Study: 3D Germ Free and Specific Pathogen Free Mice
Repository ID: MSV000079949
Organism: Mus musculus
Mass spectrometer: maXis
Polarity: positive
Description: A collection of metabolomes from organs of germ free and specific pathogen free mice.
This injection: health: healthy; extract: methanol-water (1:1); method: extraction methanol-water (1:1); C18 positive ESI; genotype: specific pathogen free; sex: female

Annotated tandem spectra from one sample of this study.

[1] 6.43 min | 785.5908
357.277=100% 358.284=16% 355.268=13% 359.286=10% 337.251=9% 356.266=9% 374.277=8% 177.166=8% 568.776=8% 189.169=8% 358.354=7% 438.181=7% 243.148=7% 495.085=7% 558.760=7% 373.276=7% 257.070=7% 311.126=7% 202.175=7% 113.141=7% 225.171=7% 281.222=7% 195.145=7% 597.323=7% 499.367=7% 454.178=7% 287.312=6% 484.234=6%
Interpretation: The ion is C48H81O8+. (p = 0.97).
Fragment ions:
m/z 311.126 C19H19O4+
m/z 337.251 C24H33O+
m/z 357.277 C24H37O2+

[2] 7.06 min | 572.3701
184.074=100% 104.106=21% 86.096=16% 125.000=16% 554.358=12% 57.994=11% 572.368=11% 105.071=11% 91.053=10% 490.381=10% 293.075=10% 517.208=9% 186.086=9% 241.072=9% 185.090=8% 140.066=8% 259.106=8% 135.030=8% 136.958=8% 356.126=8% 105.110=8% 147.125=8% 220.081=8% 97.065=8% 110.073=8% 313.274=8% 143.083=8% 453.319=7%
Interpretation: [M+H]+ of LPC 22:4, C30H54NO7P (rule-based lipid annotation).
Fragment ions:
m/z 86.096 C5H12N+
m/z 97.065 C6H9O+
m/z 104.106 C5H14NO+
m/z 125.000 C2H6O4P+
m/z 184.074 C5H15NO4P+
m/z 313.274 C19H37O3+
m/z 554.358 C30H53NO6P+ (H2O lost)
m/z 572.368 precursor

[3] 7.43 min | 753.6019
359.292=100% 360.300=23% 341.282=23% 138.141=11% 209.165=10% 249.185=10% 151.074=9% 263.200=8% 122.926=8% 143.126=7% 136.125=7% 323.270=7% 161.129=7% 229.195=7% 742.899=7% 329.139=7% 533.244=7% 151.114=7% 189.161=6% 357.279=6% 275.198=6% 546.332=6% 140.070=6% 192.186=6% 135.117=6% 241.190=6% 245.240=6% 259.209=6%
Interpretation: The ion is C48H81O6+. (p = 0.97).
Fragment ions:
m/z 135.117 C10H15+
m/z 151.074 C9H11O2+
m/z 229.195 C17H25+
m/z 249.185 C16H25O2+
m/z 263.200 C17H27O2+
m/z 329.139 C19H21O5+
m/z 357.279 C24H37O2+
m/z 359.292 C24H39O2+

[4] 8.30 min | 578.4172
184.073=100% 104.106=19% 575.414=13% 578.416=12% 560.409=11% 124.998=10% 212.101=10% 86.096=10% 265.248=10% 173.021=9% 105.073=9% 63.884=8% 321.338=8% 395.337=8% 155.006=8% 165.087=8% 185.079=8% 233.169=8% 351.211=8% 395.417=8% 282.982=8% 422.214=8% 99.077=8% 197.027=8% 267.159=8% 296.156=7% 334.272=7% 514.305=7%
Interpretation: [M+H]+ of LPC 22:1, C30H60NO7P (rule-based lipid annotation).
Fragment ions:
m/z 86.096 C5H12N+
m/z 173.021 C3H10O6P+
m/z 184.073 C5H15NO4P+
m/z 267.159 C15H23O4+
m/z 560.409 C30H59NO6P+ (H2O lost)
m/z 578.416 precursor

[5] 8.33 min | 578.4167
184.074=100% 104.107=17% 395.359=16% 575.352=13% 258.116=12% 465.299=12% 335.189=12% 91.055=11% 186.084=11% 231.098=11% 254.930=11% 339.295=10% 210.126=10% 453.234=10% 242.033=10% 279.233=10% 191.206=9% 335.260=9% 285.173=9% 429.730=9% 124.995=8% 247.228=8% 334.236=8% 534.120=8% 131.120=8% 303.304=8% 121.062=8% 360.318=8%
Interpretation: Level 3: LPC 22:1 | C30H60NO7P | [M+H]+.
Fragment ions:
m/z 91.055 C7H7+
m/z 104.107 C5H14NO+
m/z 184.074 C5H15NO4P+
m/z 210.126 C8H21NO3P+
m/z 279.233 C18H31O2+
m/z 303.304 C22H39+
m/z 465.299 C23H46O7P+ (C7H15N lost)

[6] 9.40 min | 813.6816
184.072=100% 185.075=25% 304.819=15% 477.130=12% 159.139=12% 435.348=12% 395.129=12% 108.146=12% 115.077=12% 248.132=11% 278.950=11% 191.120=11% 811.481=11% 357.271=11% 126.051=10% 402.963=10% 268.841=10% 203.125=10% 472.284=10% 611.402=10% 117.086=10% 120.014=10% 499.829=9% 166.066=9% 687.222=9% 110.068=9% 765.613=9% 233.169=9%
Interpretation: Level 3: SM 42:2;O2 | C47H93N2O6P | [M+H]+.
Fragment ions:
m/z 184.072 C5H15NO4P+

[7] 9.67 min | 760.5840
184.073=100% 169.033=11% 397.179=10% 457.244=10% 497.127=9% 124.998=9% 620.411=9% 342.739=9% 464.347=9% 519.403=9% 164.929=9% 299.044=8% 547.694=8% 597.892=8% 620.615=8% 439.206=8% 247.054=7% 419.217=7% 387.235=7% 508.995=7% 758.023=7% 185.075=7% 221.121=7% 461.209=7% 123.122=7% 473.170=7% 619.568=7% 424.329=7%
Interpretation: The ion is C42H83NO8P+. (p = 0.99).
Fragment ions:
m/z 184.073 C5H15NO4P+
m/z 419.217 C20H36O7P+
m/z 464.347 C24H51NO5P+
m/z 619.568 C40H75O4+ (C2H8NO4P lost)
